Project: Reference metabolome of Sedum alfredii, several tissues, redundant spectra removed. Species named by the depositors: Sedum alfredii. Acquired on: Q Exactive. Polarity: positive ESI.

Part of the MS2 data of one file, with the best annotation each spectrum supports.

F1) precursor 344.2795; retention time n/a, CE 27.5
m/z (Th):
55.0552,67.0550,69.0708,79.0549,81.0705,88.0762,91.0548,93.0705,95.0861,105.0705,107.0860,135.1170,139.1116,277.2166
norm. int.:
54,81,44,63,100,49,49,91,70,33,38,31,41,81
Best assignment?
Composition C19H38NO4+; not identified further. Likely class: Fatty Acyls. Confidence 1.00.
Peak formulas, by exact mass: 55.0552 C4H7+; 67.0550 C5H7+; 69.0708 C5H9+; 79.0549 C6H7+; 81.0705 C6H9+; 91.0548 C7H7+; 93.0705 C7H9+; 95.0861 C7H11+; 105.0705 C8H9+; 107.0860 C8H11+; 135.1170 C10H15+; 139.1116 C9H15O+; 277.2166 C18H29O2+ (CH9NO2 lost)

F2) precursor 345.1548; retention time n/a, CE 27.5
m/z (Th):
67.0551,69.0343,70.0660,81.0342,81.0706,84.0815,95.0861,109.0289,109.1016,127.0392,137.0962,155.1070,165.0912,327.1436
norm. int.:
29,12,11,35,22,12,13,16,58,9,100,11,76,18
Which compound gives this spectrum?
Best formula C16H24O8 as [M+H]+; not identified further.
Peak formulas, by exact mass: 67.0551 C5H7+; 69.0343 C4H5O+; 81.0342 C5H5O+; 81.0706 C6H9+; 95.0861 C7H11+; 109.0289 C6H5O2+; 109.1016 C8H13+; 127.0392 C6H7O3+; 137.0962 C9H13O+; 155.1070 C9H15O2+; 165.0912 C10H13O2+

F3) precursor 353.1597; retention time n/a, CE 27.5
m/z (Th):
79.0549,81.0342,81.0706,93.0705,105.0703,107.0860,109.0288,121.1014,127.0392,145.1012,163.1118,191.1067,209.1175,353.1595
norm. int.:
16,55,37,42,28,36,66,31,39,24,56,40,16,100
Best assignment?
Likely formula C18H24O7 ([M+H]+, ion C18H25O7+). Confidence 0.84.
Peak formulas, by exact mass: 79.0549 C6H7+; 81.0342 C5H5O+; 81.0706 C6H9+; 93.0705 C7H9+; 105.0703 C8H9+; 107.0860 C8H11+; 109.0288 C6H5O2+; 121.1014 C9H13+; 127.0392 C6H7O3+; 145.1012 C11H13+; 163.1118 C11H15O+; 191.1067 C12H15O2+; 209.1175 C12H17O3+; 353.1595 precursor

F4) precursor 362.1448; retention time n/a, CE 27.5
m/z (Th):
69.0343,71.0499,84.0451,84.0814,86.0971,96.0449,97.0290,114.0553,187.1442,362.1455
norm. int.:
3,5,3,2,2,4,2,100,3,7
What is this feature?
Composition C15H24NO9+; not identified further. Confidence 0.97.
Peak formulas, by exact mass: 71.0499 C4H7O+; 96.0449 C5H6NO+; 114.0553 C5H8NO2+; 362.1455 precursor

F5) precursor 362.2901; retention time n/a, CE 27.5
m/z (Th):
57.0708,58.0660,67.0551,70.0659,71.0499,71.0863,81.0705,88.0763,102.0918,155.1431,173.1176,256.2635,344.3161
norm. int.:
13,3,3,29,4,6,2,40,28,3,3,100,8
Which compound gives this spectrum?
Composition C19H40NO5+; not identified further. Confidence 0.93.
Peak formulas, by exact mass: 57.0708 C4H9+; 71.0863 C5H11+; 256.2635 C16H34NO+

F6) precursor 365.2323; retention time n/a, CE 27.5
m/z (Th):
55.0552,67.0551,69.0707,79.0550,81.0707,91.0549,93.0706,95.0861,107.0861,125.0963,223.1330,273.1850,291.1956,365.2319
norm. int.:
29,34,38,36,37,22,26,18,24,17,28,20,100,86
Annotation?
Composition C21H33O5+; not identified further. Confidence 0.99.
Peak formulas, by exact mass: 55.0552 C4H7+; 67.0551 C5H7+; 69.0707 C5H9+; 79.0550 C6H7+; 81.0707 C6H9+; 91.0549 C7H7+; 93.0706 C7H9+; 95.0861 C7H11+; 107.0861 C8H11+; 125.0963 C8H13O+; 223.1330 C13H19O3+; 273.1850 C18H25O2+ (C3H8O3 lost); 291.1956 C18H27O3+ (C3H6O2 lost); 365.2319 precursor

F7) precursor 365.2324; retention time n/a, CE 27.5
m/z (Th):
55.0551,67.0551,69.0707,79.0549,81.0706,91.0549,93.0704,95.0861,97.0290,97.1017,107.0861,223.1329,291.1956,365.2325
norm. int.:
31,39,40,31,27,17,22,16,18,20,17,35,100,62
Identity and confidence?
Composition C21H33O5+; not identified further. Confidence 0.99.
Peak formulas, by exact mass: 55.0551 C4H7+; 67.0551 C5H7+; 69.0707 C5H9+; 79.0549 C6H7+; 81.0706 C6H9+; 91.0549 C7H7+; 93.0704 C7H9+; 95.0861 C7H11+; 97.0290 C5H5O2+; 97.1017 C7H13+; 107.0861 C8H11+; 223.1329 C13H19O3+; 291.1956 C18H27O3+ (C3H6O2 lost); 365.2325 precursor

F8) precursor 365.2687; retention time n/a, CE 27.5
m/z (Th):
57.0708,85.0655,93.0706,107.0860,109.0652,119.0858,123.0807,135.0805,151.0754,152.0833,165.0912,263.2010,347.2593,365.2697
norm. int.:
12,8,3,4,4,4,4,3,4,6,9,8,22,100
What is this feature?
Likely formula C22H36O4 ([M+H]+, ion C22H37O4+). Confidence 0.99.
Peak formulas, by exact mass: 57.0708 C4H9+; 85.0655 C5H9O+; 93.0706 C7H9+; 107.0860 C8H11+; 109.0652 C7H9O+; 119.0858 C9H11+; 123.0807 C8H11O+; 135.0805 C9H11O+; 151.0754 C9H11O2+; 152.0833 C9H12O2+•; 165.0912 C10H13O2+; 263.2010 C17H27O2+; 347.2593 C22H35O3+ (H2O lost); 365.2697 precursor

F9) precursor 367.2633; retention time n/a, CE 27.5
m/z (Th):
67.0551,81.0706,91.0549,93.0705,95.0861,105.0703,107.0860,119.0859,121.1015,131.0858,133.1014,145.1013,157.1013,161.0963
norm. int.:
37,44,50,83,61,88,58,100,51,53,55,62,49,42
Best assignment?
Composition C25H35O2+; not identified further. Likely class: Prenol lipids. Confidence 0.99.
Peak formulas, by exact mass: 67.0551 C5H7+; 81.0706 C6H9+; 91.0549 C7H7+; 93.0705 C7H9+; 95.0861 C7H11+; 105.0703 C8H9+; 107.0860 C8H11+; 119.0859 C9H11+; 121.1015 C9H13+; 131.0858 C10H11+; 133.1014 C10H13+; 145.1013 C11H13+; 157.1013 C12H13+; 161.0963 C11H13O+

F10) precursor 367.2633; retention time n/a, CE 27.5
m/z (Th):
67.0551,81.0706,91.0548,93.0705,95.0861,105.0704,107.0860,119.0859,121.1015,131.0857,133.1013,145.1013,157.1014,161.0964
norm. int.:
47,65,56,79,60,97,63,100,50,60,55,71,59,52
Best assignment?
Composition C25H35O2+; not identified further. Likely class: Prenol lipids. Confidence 0.99.
Peak formulas, by exact mass: 67.0551 C5H7+; 81.0706 C6H9+; 91.0548 C7H7+; 93.0705 C7H9+; 95.0861 C7H11+; 105.0704 C8H9+; 107.0860 C8H11+; 119.0859 C9H11+; 121.1015 C9H13+; 131.0857 C10H11+; 133.1013 C10H13+; 145.1013 C11H13+; 157.1014 C12H13+; 161.0964 C11H13O+

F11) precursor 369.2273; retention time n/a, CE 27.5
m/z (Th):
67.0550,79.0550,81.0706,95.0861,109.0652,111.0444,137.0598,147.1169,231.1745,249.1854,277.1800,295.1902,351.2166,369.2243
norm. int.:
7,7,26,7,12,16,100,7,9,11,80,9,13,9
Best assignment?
Composition C20H33O6+; not identified further. Confidence 0.92.
Peak formulas, by exact mass: 67.0550 C5H7+; 79.0550 C6H7+; 81.0706 C6H9+; 95.0861 C7H11+; 109.0652 C7H9O+; 111.0444 C6H7O2+; 137.0598 C8H9O2+; 147.1169 C11H15+; 231.1745 C16H23O+; 249.1854 C16H25O2+; 277.1800 C17H25O3+ (C3H8O3 lost); 351.2166 C20H31O5+ (H2O lost); 369.2243 precursor

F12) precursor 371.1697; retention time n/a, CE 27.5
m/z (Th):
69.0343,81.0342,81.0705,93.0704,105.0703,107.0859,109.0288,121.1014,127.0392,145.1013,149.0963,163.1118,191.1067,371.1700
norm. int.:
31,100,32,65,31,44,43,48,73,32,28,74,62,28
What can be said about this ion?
Best formula C18H26O8 as [M+H]+; not identified further.
Peak formulas, by exact mass: 69.0343 C4H5O+; 81.0342 C5H5O+; 81.0705 C6H9+; 93.0704 C7H9+; 105.0703 C8H9+; 107.0859 C8H11+; 109.0288 C6H5O2+; 121.1014 C9H13+; 127.0392 C6H7O3+; 145.1013 C11H13+; 149.0963 C10H13O+; 163.1118 C11H15O+; 191.1067 C12H15O2+; 371.1700 precursor

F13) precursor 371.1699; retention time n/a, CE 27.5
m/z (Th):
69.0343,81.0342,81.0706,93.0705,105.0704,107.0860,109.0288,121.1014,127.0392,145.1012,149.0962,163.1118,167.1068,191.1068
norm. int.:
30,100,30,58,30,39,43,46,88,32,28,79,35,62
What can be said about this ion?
Composition C18H27O8+; not identified further. Confidence 0.99.
Peak formulas, by exact mass: 69.0343 C4H5O+; 81.0342 C5H5O+; 81.0706 C6H9+; 93.0705 C7H9+; 105.0704 C8H9+; 107.0860 C8H11+; 109.0288 C6H5O2+; 121.1014 C9H13+; 127.0392 C6H7O3+; 145.1012 C11H13+; 149.0962 C10H13O+; 163.1118 C11H15O+; 167.1068 C10H15O2+; 191.1068 C12H15O2+

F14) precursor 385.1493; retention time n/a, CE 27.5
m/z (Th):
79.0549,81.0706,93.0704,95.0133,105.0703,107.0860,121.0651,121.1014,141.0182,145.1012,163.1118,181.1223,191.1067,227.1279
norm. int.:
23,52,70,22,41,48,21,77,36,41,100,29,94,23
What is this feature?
Likely formula C18H24O9 ([M+H]+, ion C18H25O9+). Confidence 0.72.
Peak formulas, by exact mass: 79.0549 C6H7+; 81.0706 C6H9+; 93.0704 C7H9+; 95.0133 C5H3O2+; 105.0703 C8H9+; 107.0860 C8H11+; 121.0651 C8H9O+; 121.1014 C9H13+; 141.0182 C6H5O4+; 145.1012 C11H13+; 163.1118 C11H15O+; 181.1223 C11H17O2+; 191.1067 C12H15O2+; 227.1279 C12H19O4+

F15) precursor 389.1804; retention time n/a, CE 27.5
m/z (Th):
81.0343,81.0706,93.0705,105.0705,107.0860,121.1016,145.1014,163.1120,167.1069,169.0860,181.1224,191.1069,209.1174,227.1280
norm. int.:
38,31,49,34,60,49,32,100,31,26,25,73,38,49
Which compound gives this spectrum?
Likely formula C18H28O9 ([M+H]+, ion C18H29O9+). Confidence 0.92.
Peak formulas, by exact mass: 81.0343 C5H5O+; 81.0706 C6H9+; 93.0705 C7H9+; 105.0705 C8H9+; 107.0860 C8H11+; 121.1016 C9H13+; 145.1014 C11H13+; 163.1120 C11H15O+; 167.1069 C10H15O2+; 169.0860 C9H13O3+; 181.1224 C11H17O2+; 191.1069 C12H15O2+; 209.1174 C12H17O3+; 227.1280 C12H19O4+

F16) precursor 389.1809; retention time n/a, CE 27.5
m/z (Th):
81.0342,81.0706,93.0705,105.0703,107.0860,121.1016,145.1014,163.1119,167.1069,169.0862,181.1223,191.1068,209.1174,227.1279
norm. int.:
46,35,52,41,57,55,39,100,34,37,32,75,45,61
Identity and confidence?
Likely formula C18H28O9 ([M+H]+, ion C18H29O9+). Confidence 0.92.
Peak formulas, by exact mass: 81.0342 C5H5O+; 81.0706 C6H9+; 93.0705 C7H9+; 105.0703 C8H9+; 107.0860 C8H11+; 121.1016 C9H13+; 145.1014 C11H13+; 163.1119 C11H15O+; 167.1069 C10H15O2+; 169.0862 C9H13O3+; 181.1223 C11H17O2+; 191.1068 C12H15O2+; 209.1174 C12H17O3+; 227.1279 C12H19O4+

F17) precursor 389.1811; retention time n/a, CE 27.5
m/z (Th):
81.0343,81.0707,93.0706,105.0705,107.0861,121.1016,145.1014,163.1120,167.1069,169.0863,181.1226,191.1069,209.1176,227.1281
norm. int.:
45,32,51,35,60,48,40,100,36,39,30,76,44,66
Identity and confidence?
Likely formula C18H28O9 ([M+H]+, ion C18H29O9+). Confidence 0.92.
Peak formulas, by exact mass: 81.0343 C5H5O+; 81.0707 C6H9+; 93.0706 C7H9+; 105.0705 C8H9+; 107.0861 C8H11+; 121.1016 C9H13+; 145.1014 C11H13+; 163.1120 C11H15O+; 167.1069 C10H15O2+; 169.0863 C9H13O3+; 181.1226 C11H17O2+; 191.1069 C12H15O2+; 209.1176 C12H17O3+; 227.1281 C12H19O4+

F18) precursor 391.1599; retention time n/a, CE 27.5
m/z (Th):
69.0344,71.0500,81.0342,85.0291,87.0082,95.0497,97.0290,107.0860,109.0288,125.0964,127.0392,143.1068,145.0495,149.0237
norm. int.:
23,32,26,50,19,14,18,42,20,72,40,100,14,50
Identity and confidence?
Composition C17H27O10+; not identified further. Confidence 0.99.
Peak formulas, by exact mass: 69.0344 C4H5O+; 71.0500 C4H7O+; 81.0342 C5H5O+; 85.0291 C4H5O2+; 87.0082 C3H3O3+; 95.0497 C6H7O+; 97.0290 C5H5O2+; 107.0860 C8H11+; 109.0288 C6H5O2+; 125.0964 C8H13O+; 127.0392 C6H7O3+; 143.1068 C8H15O2+; 145.0495 C6H9O4+; 149.0237 C8H5O3+

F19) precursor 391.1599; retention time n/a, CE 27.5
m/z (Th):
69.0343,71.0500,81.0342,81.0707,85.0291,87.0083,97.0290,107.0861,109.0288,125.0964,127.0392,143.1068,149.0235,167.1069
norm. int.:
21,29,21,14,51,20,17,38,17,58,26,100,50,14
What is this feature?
Composition C17H27O10+; not identified further. Confidence 0.99.
Peak formulas, by exact mass: 69.0343 C4H5O+; 71.0500 C4H7O+; 81.0342 C5H5O+; 81.0707 C6H9+; 85.0291 C4H5O2+; 87.0083 C3H3O3+; 97.0290 C5H5O2+; 107.0861 C8H11+; 109.0288 C6H5O2+; 125.0964 C8H13O+; 127.0392 C6H7O3+; 143.1068 C8H15O2+; 149.0235 C8H5O3+; 167.1069 C10H15O2+

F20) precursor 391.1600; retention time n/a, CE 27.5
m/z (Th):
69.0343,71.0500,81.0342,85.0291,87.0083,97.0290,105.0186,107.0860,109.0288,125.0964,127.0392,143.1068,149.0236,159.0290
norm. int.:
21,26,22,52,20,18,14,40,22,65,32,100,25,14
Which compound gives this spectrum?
Composition C17H27O10+; not identified further. Confidence 0.99.
Peak formulas, by exact mass: 69.0343 C4H5O+; 71.0500 C4H7O+; 81.0342 C5H5O+; 85.0291 C4H5O2+; 87.0083 C3H3O3+; 97.0290 C5H5O2+; 105.0186 C3H5O4+; 107.0860 C8H11+; 109.0288 C6H5O2+; 125.0964 C8H13O+; 127.0392 C6H7O3+; 143.1068 C8H15O2+; 149.0236 C8H5O3+; 159.0290 C6H7O5+

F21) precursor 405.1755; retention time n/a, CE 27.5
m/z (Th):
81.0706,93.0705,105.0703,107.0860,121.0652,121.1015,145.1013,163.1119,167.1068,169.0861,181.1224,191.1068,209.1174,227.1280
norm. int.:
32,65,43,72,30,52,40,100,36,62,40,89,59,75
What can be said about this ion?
Likely formula C18H28O10 ([M+H]+, ion C18H29O10+). Confidence 0.92.
Peak formulas, by exact mass: 81.0706 C6H9+; 93.0705 C7H9+; 105.0703 C8H9+; 107.0860 C8H11+; 121.0652 C8H9O+; 121.1015 C9H13+; 145.1013 C11H13+; 163.1119 C11H15O+; 167.1068 C10H15O2+; 169.0861 C9H13O3+; 181.1224 C11H17O2+; 191.1068 C12H15O2+; 209.1174 C12H17O3+; 227.1280 C12H19O4+

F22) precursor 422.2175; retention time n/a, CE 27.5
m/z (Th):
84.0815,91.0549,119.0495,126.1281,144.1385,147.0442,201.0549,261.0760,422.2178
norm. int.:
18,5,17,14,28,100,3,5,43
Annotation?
Composition C22H32NO7+; not identified further. Likely class: Organooxygen compounds. Confidence 0.96.
Peak formulas, by exact mass: 84.0815 C5H10N+; 91.0549 C7H7+; 119.0495 C8H7O+; 126.1281 C8H16N+; 144.1385 C8H18NO+; 147.0442 C9H7O2+; 261.0760 C14H13O5+; 422.2178 precursor

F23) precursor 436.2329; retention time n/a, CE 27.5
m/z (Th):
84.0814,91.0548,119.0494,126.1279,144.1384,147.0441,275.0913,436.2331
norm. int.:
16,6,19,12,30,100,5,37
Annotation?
Composition C23H34NO7+; not identified further. Confidence 0.99.
Peak formulas, by exact mass: 84.0814 C5H10N+; 91.0548 C7H7+; 119.0494 C8H7O+; 126.1279 C8H16N+; 144.1384 C8H18NO+; 147.0441 C9H7O2+; 436.2331 precursor

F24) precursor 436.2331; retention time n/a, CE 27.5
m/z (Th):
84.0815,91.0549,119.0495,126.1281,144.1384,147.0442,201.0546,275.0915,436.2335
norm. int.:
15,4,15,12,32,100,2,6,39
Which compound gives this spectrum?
Composition C23H34NO7+; not identified further. Confidence 0.99.
Peak formulas, by exact mass: 84.0815 C5H10N+; 91.0549 C7H7+; 119.0495 C8H7O+; 126.1281 C8H16N+; 144.1384 C8H18NO+; 147.0442 C9H7O2+; 275.0915 C15H15O5+; 436.2335 precursor

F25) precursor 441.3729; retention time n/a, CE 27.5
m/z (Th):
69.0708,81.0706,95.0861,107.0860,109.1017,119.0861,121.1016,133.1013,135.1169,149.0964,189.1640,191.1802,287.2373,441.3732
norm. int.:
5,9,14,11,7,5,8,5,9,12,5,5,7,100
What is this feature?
Likely formula C30H48O2 ([M+H]+, ion C30H49O2+). Likely class: Prenol lipids. Confidence 0.81.
Peak formulas, by exact mass: 69.0708 C5H9+; 81.0706 C6H9+; 95.0861 C7H11+; 107.0860 C8H11+; 109.1017 C8H13+; 119.0861 C9H11+; 121.1016 C9H13+; 133.1013 C10H13+; 135.1169 C10H15+; 149.0964 C10H13O+; 189.1640 C14H21+; 191.1802 C14H23+; 287.2373 C20H31O+; 441.3732 precursor
Candidates for C30H48O2 [M+H]+, with the chance of each: allobetulone, CC1(C)CCC23CCC4(C)C(CCC5C6(C)CCC(=O)C(C)(C)C6CCC54C)C2C1OC3: 8%; Canophyllal, CC1C(=O)CCC2C1(C)CCC1C2(C)CCC2(C)C3CC(C)(C)CCC3(C=O)CCC12C: 6%; other: 86%

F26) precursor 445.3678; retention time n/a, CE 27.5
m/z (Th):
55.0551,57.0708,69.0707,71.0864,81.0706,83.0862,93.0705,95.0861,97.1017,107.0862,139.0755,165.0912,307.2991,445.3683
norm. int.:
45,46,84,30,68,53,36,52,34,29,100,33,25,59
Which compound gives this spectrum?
Composition C29H49O3+; not identified further. Confidence 0.98.
Peak formulas, by exact mass: 55.0551 C4H7+; 57.0708 C4H9+; 69.0707 C5H9+; 71.0864 C5H11+; 81.0706 C6H9+; 83.0862 C6H11+; 93.0705 C7H9+; 95.0861 C7H11+; 97.1017 C7H13+; 107.0862 C8H11+; 139.0755 C8H11O2+; 165.0912 C10H13O2+; 445.3683 precursor
Candidates for C29H48O3 [M+H]+, with the chance of each: Cc1c(C)c2c(c(C=O)c1O)CCC(C)(CCCC(C)CCCC(C)CCCC(C)C)O2: 8%; CC(=CCC1=C(C)C(=O)C2(C)OC2(C)C1=O)CCCC(C)CCCC(C)CCCC(C)C: 4%; other: 88%

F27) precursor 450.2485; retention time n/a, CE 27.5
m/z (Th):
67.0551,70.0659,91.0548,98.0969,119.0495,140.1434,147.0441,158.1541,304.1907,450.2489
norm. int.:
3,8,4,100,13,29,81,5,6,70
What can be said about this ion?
Likely formula C24H35NO7 ([M+H]+, ion C24H36NO7+). Confidence 0.90.
Peak formulas, by exact mass: 70.0659 C4H8N+; 98.0969 C6H12N+; 119.0495 C8H7O+; 140.1434 C9H18N+; 147.0441 C9H7O2+; 158.1541 C9H20NO+; 450.2489 precursor

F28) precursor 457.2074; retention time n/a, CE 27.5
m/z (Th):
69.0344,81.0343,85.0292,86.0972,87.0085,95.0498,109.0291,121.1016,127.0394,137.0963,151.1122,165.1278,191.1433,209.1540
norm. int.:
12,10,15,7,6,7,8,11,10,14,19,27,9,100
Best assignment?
Composition C22H33O10+; not identified further. Likely class: Fatty Acyls. Confidence 0.99.
Peak formulas, by exact mass: 69.0344 C4H5O+; 81.0343 C5H5O+; 85.0292 C4H5O2+; 87.0085 C3H3O3+; 95.0498 C6H7O+; 109.0291 C6H5O2+; 121.1016 C9H13+; 127.0394 C6H7O3+; 137.0963 C9H13O+; 151.1122 C10H15O+; 165.1278 C11H17O+; 191.1433 C13H19O+; 209.1540 C13H21O2+

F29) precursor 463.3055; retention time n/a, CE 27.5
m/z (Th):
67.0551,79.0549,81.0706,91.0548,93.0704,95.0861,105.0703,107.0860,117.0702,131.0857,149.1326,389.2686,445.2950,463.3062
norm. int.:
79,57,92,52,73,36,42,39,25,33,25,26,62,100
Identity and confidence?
Composition C27H43O6+; not identified further. Confidence 0.95.
Peak formulas, by exact mass: 67.0551 C5H7+; 79.0549 C6H7+; 81.0706 C6H9+; 91.0548 C7H7+; 93.0704 C7H9+; 95.0861 C7H11+; 105.0703 C8H9+; 107.0860 C8H11+; 117.0702 C9H9+; 131.0857 C10H11+; 149.1326 C11H17+; 445.2950 C27H41O5+ (H2O lost); 463.3062 precursor

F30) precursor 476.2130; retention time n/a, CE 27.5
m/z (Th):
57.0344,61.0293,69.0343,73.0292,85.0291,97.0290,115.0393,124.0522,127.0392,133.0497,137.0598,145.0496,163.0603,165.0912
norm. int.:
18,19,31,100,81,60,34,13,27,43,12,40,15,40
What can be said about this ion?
Likely formula C21H30O11 ([M+NH4]+, ion C21H34NO11+). Confidence 0.98.
Peak formulas, by exact mass: 57.0344 C3H5O+; 61.0293 C2H5O2+; 69.0343 C4H5O+; 73.0292 C3H5O2+; 85.0291 C4H5O2+; 97.0290 C5H5O2+; 115.0393 C5H7O3+; 124.0522 C7H8O2+•; 127.0392 C6H7O3+; 133.0497 C5H9O4+; 137.0598 C8H9O2+; 145.0496 C6H9O4+; 163.0603 C6H11O5+; 165.0912 C10H13O2+
Candidates for C21H30O11 [M+NH4]+, with the chance of each: Gein, C=CCc1ccc(OC2OC(COC3OCC(O)C(O)C3O)C(O)C(O)C2O)c(OC)c1: 44%; other: 56%

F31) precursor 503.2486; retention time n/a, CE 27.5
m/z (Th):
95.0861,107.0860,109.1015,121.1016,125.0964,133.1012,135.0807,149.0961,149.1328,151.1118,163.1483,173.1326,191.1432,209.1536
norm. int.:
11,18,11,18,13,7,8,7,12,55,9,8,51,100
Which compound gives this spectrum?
Composition C24H39O11+; not identified further. Confidence 1.00.
Peak formulas, by exact mass: 95.0861 C7H11+; 107.0860 C8H11+; 109.1015 C8H13+; 121.1016 C9H13+; 125.0964 C8H13O+; 133.1012 C10H13+; 135.0807 C9H11O+; 149.0961 C10H13O+; 149.1328 C11H17+; 151.1118 C10H15O+; 163.1483 C12H19+; 173.1326 C13H17+; 191.1432 C13H19O+; 209.1536 C13H21O2+

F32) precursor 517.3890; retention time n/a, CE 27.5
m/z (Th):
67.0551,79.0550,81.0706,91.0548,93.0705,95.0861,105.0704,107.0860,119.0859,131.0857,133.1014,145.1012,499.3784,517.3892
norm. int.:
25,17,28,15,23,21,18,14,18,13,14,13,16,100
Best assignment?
Composition C32H53O5+; not identified further. Confidence 0.98.
Peak formulas, by exact mass: 67.0551 C5H7+; 79.0550 C6H7+; 81.0706 C6H9+; 91.0548 C7H7+; 93.0705 C7H9+; 95.0861 C7H11+; 105.0704 C8H9+; 107.0860 C8H11+; 119.0859 C9H11+; 131.0857 C10H11+; 133.1014 C10H13+; 145.1012 C11H13+; 499.3784 C32H51O4+ (H2O lost); 517.3892 precursor

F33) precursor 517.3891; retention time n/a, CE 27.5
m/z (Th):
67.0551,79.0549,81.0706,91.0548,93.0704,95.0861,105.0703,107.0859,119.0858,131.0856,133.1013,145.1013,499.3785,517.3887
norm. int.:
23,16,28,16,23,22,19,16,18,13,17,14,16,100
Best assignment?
Composition C32H53O5+; not identified further. Confidence 0.98.
Peak formulas, by exact mass: 67.0551 C5H7+; 79.0549 C6H7+; 81.0706 C6H9+; 91.0548 C7H7+; 93.0704 C7H9+; 95.0861 C7H11+; 105.0703 C8H9+; 107.0859 C8H11+; 119.0858 C9H11+; 131.0856 C10H11+; 133.1013 C10H13+; 145.1013 C11H13+; 499.3785 C32H51O4+ (H2O lost); 517.3887 precursor
